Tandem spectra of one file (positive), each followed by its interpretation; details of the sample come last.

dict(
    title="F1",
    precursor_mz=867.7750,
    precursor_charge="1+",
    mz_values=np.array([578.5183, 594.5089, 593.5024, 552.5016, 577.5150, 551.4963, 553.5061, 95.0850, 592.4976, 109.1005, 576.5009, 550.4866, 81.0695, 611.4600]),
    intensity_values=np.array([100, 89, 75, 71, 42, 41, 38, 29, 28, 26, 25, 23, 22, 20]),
    ion=["", "C36H68NO5+", "C32H69N2O7+", "", "", "C35H67O4+", "", "C7H11+", "", "C8H13+", "", "", "C6H9+", ""]
)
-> Ion formula C52H103N2O7+; adduct and structure open. Another ion of the same compound would help confirm this. tR 840 s. Collision energy 27.

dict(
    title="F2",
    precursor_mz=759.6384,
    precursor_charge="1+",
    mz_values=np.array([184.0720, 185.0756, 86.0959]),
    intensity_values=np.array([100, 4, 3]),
    ion=["C5H15NO4P+", "", ""]
)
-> Lipid SM 38:1;O2 (C43H87N2O6P, [M+H]+); chains and positions are not fixed. tR 836 s. Collision energy 27.

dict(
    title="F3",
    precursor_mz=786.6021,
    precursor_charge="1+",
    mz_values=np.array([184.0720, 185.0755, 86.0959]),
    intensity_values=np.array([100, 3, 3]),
    ion=["C5H15NO4P+", "", ""]
)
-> Ion formula C44H85NO8P+; adduct and structure open. tR 823 s. Collision energy 27.

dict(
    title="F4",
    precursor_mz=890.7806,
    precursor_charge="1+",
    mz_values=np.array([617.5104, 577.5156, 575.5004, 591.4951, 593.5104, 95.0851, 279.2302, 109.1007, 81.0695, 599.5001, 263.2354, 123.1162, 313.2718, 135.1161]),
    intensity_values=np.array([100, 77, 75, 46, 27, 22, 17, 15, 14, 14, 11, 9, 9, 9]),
    ion=["C39H69O5+", "C37H69O4+", "C37H67O4+", "C37H67O5+", "C37H69O5+", "C7H11+", "C18H31O2+", "C8H13+", "C6H9+", "", "C18H31O+", "C9H15+", "C19H37O3+", "C10H15+"]
)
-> Ion formula probably C55H104NO7+. tR 837 s. Collision energy 27.

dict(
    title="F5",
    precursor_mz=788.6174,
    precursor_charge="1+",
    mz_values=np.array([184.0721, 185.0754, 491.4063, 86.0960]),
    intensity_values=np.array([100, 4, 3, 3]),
    ion=["C5H15NO4P+", "", "", ""]
)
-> PC 36:1, C44H86NO8P, [M+H]+; phosphatidylcholine by its class-specific fragments. tR 823 s. Collision energy 27.

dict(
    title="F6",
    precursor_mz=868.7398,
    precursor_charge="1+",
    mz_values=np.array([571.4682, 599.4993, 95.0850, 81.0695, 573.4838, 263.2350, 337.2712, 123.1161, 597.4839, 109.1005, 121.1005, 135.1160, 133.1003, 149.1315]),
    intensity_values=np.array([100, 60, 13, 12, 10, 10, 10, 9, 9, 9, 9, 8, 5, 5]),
    ion=["C37H63O4+", "C39H67O4+", "C7H11+", "C6H9+", "C37H65O4+", "C18H31O+", "C21H37O3+", "C9H15+", "C39H65O4+", "C8H13+", "C9H13+", "C10H15+", "C10H13+", "C11H17+"]
)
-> Lipid: TG 52:6 (C55H94O6, [M+NH4]+). tR 851 s. Collision energy 27.

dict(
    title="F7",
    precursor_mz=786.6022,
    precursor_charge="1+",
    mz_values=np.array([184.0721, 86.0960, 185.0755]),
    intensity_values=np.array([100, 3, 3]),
    ion=["C5H15NO4P+", "", ""]
)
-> Ion formula C44H85NO8P+; adduct and structure open. Likely class: Glycerophospholipids. tR 831 s. Collision energy 27.

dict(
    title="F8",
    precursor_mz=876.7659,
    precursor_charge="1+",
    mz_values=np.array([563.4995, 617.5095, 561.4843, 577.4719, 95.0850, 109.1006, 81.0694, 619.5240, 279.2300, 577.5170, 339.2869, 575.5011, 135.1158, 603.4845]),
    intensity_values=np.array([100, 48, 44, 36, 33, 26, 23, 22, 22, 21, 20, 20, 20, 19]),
    ion=["C36H67O4+", "C39H69O5+", "C36H65O4+", "", "C7H11+", "C8H13+", "C6H9+", "C39H71O5+", "C18H31O2+", "C37H69O4+", "C21H39O3+", "C37H67O4+", "C10H15+", ""]
)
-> Ion formula C54H102NO7+; adduct and structure open. Likely class: Glycerolipids. tR 847 s. Collision energy 27.

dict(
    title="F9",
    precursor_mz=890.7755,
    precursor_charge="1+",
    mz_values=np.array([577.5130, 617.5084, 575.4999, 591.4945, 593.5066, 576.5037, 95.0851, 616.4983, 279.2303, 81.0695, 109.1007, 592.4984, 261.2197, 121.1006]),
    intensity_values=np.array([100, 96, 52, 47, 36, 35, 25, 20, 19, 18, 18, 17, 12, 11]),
    ion=["C37H69O4+", "C39H69O5+", "C37H67O4+", "C37H67O5+", "C37H69O5+", "", "C7H11+", "", "C18H31O2+", "C6H9+", "C8H13+", "", "C18H29O+", "C9H13+"]
)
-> Ion formula probably C55H104NO7+. tR 826 s. Collision energy 27.

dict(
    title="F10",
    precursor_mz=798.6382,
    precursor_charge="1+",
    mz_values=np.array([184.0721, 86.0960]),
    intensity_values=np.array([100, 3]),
    ion=["C5H15NO4P+", ""]
)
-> Likely formula C46H88NO7P ([M+H]+, ion C46H89NO7P+). Likely class: Glycerophospholipids. tR 819 s. Collision energy 27.

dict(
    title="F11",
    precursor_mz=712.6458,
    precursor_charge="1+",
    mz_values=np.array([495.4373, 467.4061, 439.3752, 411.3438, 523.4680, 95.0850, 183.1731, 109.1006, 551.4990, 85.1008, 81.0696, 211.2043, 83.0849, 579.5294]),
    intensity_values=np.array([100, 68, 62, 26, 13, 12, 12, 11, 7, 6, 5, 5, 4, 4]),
    ion=["C31H59O4+", "C29H55O4+", "C27H51O4+", "C25H47O4+", "C33H63O4+ (loss of C10H23NO2)", "C7H11+", "C12H23O+", "C8H13+", "C35H67O4+ (loss of C8H19NO2)", "C6H13+", "C6H9+", "C14H27O+", "C6H11+", "C37H71O4+ (loss of C6H15NO2)"]
)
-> Lipid: TG 40:0 (C43H82O6, [M+NH4]+). tR 842 s. Collision energy 27.

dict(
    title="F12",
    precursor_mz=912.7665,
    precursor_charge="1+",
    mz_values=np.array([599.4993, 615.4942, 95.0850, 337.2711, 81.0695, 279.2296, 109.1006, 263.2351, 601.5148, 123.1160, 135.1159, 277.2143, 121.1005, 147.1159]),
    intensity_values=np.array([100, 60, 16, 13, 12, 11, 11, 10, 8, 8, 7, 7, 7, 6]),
    ion=["", "", "C7H11+", "", "C6H9+", "", "C8H13+", "", "", "C9H15+", "C10H15+", "", "C9H13+", "C11H15+"]
)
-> Ion formula C55H103NNaO7+; adduct and structure open. Another ion of the same compound would help confirm this. tR 838 s. Collision energy 27.

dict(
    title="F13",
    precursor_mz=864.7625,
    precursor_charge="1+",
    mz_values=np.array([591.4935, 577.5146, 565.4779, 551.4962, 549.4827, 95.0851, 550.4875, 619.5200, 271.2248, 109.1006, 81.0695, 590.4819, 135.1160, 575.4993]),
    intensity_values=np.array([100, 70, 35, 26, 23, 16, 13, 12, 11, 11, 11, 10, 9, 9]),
    ion=["C37H67O5+", "C37H69O4+", "C35H65O5+", "C35H67O4+", "C35H65O4+", "C7H11+", "", "C39H71O5+", "C16H31O3+", "C8H13+", "C6H9+", "", "C10H15+", "C37H67O4+"]
)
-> Ion formula probably C53H102NO7+. tR 823 s. Collision energy 27.

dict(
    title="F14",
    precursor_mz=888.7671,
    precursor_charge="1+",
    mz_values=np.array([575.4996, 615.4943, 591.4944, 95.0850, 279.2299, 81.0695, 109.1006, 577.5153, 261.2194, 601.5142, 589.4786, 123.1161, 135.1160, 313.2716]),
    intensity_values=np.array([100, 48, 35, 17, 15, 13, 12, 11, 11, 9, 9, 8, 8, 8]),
    ion=["C37H67O4+", "C39H67O5+", "C37H67O5+", "C7H11+", "C18H31O2+", "C6H9+", "C8H13+", "C37H69O4+", "C18H29O+", "C39H69O4+", "C37H65O5+", "C9H15+", "C10H15+", "C19H37O3+"]
)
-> Ion formula probably C55H102NO7+. tR 845 s. Collision energy 27.

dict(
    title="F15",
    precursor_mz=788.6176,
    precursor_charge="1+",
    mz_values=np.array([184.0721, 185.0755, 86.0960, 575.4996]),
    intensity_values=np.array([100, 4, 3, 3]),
    ion=["C5H15NO4P+", "", "", ""]
)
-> [M+H]+ of PC 36:1, C44H86NO8P (rule-based lipid annotation). tR 832 s. Collision energy 27.

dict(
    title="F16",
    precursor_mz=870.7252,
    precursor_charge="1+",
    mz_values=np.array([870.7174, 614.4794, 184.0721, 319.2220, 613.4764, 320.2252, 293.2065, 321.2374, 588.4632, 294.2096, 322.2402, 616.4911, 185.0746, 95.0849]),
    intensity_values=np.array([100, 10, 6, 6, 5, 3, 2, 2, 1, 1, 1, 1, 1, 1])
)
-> Not annotated. tR 833 s. Collision energy 27.

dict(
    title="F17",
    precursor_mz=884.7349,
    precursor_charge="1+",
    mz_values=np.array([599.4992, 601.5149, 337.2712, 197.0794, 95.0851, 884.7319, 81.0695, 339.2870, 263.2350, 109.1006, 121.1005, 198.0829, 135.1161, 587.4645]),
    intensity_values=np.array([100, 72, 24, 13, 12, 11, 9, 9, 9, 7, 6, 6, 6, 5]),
    ion=["", "", "", "C10H13O4+", "C7H11+", "precursor", "C6H9+", "", "", "C8H13+", "C9H13+", "", "C10H15+", ""]
)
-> Ion formula C53H99NNaO7+; adduct and structure open. Another ion of the same compound would help confirm this. tR 832 s. Collision energy 27.

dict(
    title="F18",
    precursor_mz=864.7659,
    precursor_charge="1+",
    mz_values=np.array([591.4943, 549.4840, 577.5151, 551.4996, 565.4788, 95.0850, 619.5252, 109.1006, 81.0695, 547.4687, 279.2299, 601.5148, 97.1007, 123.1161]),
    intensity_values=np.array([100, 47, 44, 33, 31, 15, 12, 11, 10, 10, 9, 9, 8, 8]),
    ion=["C37H67O5+", "C35H65O4+", "C37H69O4+", "C35H67O4+", "C35H65O5+", "C7H11+", "C39H71O5+", "C8H13+", "C6H9+", "C35H63O4+", "C18H31O2+", "", "C7H13+", "C9H15+"]
)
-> Ion formula probably C53H102NO7+. tR 837 s. Collision energy 27.

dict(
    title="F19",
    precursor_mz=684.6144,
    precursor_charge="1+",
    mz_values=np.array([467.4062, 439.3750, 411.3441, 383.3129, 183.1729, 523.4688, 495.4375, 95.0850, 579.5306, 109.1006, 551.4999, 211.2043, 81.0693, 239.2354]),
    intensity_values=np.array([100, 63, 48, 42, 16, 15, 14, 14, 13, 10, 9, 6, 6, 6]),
    ion=["C29H55O4+", "C27H51O4+", "C25H47O4+", "C23H43O4+", "C12H23O+", "C33H63O4+ (loss of C8H19NO2)", "C31H59O4+ (loss of C10H23NO2)", "C7H11+", "C37H71O4+ (loss of C4H11NO2)", "C8H13+", "C35H67O4+ (loss of C6H15NO2)", "C14H27O+", "C6H9+", "C16H31O+"]
)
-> triacylglycerol; TG 38:0; C41H78O6; [M+NH4]+. tR 826 s. Collision energy 27.

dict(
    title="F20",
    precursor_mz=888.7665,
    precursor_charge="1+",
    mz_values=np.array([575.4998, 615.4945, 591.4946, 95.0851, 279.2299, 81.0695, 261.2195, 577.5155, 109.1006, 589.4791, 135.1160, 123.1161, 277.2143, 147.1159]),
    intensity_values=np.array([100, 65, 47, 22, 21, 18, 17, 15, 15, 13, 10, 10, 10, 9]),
    ion=["C37H67O4+", "C39H67O5+", "C37H67O5+", "C7H11+", "C18H31O2+", "C6H9+", "C18H29O+", "C37H69O4+", "C8H13+", "C37H65O5+", "C10H15+", "C9H15+", "C18H29O2+", "C11H15+"]
)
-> Ion formula probably C55H102NO7+. tR 837 s. Collision energy 27.

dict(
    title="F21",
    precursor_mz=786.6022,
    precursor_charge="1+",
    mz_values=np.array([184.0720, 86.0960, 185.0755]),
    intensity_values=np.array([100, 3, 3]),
    ion=["C5H15NO4P+", "", ""]
)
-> Ion formula C44H85NO8P+; adduct and structure open. Likely class: Glycerophospholipids. tR 838 s. Collision energy 27.

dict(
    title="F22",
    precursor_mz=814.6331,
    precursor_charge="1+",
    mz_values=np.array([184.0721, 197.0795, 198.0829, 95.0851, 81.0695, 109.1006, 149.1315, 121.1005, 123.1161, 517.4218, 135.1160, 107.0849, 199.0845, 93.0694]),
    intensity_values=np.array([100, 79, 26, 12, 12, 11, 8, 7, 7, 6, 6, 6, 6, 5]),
    ion=["C5H15NO4P+", "C10H13O4+", "", "C7H11+", "C6H9+", "C8H13+", "C11H17+", "C9H13+", "C9H15+", "C33H57O4+", "C10H15+", "C8H11+", "", "C7H9+"]
)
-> Fragments are those of a phosphatidylcholine. Mass fits PC 38:2, C46H88NO8P, as [M+H]+. tR 827 s. Collision energy 27.

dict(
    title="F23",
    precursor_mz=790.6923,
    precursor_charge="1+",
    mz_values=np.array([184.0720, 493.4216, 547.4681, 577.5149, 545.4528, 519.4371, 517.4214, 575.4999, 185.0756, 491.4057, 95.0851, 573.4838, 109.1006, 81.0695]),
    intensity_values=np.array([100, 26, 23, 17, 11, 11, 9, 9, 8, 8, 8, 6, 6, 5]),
    ion=["", "C31H57O4+", "C35H63O4+", "C37H69O4+", "C35H61O4+", "C33H59O4+", "C33H57O4+", "C37H67O4+", "", "C31H55O4+", "C7H11+", "C37H65O4+", "C8H13+", "C6H9+"]
)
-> Lipid: TG 46:3 (C49H88O6, [M+NH4]+). tR 850 s. Collision energy 27.

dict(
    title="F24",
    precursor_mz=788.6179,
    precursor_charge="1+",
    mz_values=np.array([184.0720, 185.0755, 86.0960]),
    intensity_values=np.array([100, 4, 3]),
    ion=["C5H15NO4P+", "", ""]
)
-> Likely formula C44H86NO8P ([M+H]+, ion C44H87NO8P+). Likely class: Glycerophospholipids. tR 847 s. Collision energy 27.

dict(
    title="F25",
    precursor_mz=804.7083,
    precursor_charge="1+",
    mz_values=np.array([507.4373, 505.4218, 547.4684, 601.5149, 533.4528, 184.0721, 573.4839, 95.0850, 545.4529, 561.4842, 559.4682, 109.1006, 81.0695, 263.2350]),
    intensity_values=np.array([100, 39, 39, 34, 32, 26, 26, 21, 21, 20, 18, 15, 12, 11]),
    ion=["C32H59O4+", "C32H57O4+", "C35H63O4+", "C39H69O4+", "C34H61O4+", "", "C37H65O4+", "C7H11+", "C35H61O4+", "C36H65O4+", "C36H63O4+", "C8H13+", "C6H9+", "C18H31O+"]
)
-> triacylglycerol; TG 47:3; C50H90O6; [M+NH4]+. tR 849 s. Collision energy 27.

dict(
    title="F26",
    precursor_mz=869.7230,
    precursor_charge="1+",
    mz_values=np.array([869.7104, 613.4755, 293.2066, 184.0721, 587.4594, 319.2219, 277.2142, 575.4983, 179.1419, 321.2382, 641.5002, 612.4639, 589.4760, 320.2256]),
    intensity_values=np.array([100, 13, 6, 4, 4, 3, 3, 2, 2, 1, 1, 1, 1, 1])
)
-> Unassigned. tR 821 s. Collision energy 27.

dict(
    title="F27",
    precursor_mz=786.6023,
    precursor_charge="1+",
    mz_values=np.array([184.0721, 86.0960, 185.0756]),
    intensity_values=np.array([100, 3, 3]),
    ion=["C5H15NO4P+", "", ""]
)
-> Ion formula C44H85NO8P+; adduct and structure open. Likely class: Glycerophospholipids. tR 851 s. Collision energy 27.

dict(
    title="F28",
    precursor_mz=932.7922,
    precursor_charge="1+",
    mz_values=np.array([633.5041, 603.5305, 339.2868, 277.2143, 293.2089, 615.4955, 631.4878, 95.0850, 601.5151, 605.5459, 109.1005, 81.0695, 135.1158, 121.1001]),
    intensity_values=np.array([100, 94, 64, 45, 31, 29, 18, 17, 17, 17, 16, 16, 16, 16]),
    ion=["C39H69O6+", "C39H71O4+", "C21H39O3+", "C18H29O2+", "C18H29O3+", "C39H67O5+", "C39H67O6+", "C7H11+", "C39H69O4+", "C39H73O4+", "C8H13+", "C6H9+", "C10H15+", "C9H13+"]
)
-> Ion formula probably C57H106NO8+. tR 820 s. Collision energy 27.

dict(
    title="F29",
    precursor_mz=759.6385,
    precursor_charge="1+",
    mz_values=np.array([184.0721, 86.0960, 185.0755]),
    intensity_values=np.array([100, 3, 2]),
    ion=["C5H15NO4P+", "", ""]
)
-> Lipid SM 38:1;O2 (C43H87N2O6P, [M+H]+); chains and positions are not fixed. tR 820 s. Collision energy 27.

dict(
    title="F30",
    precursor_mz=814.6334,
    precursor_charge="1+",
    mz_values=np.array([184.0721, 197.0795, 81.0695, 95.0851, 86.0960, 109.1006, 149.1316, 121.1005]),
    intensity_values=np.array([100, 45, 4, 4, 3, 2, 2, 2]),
    ion=["C5H15NO4P+", "C10H13O4+", "", "", "", "", "", ""]
)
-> PC 38:2, C46H88NO8P, [M+H]+; phosphatidylcholine by its class-specific fragments. tR 820 s. Collision energy 27.

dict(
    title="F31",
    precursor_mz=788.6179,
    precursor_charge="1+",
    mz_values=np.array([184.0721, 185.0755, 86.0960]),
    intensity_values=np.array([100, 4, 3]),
    ion=["C5H15NO4P+", "", ""]
)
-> phosphatidylcholine; PC 36:1; C44H86NO8P; [M+H]+. tR 840 s. Collision energy 27.

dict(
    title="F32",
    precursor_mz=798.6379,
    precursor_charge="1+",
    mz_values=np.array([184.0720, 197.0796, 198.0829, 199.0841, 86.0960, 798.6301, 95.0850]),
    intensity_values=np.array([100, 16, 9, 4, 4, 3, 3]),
    ion=["C5H15NO4P+", "C10H13O4+", "", "", "", "precursor", ""]
)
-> ether phosphatidylcholine; PC O-38:3; C46H88NO7P; [M+H]+. tR 833 s. Collision energy 27.

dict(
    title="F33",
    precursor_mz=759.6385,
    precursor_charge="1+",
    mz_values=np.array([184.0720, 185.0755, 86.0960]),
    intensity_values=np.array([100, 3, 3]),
    ion=["C5H15NO4P+", "", ""]
)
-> Lipid SM 38:1;O2 (C43H87N2O6P, [M+H]+); chains and positions are not fixed. tR 829 s. Collision energy 27.

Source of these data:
Organism or sample type: Helicoverpa armigera
Acquired on: Thermo Fusion Tribrid Orbitrap
Sample: method: positive mode; treatment: artificial diet with rCanPI-7 protease inhibitor; medium: artificial diet; time: late response (48 h); material: whole larvae; sample source: Late
Title: Metabolic and Lipidomic Trade-offs in Helicoverpa armigera: Dynamics Under Plant Protease Inhibitor-Induced Stress
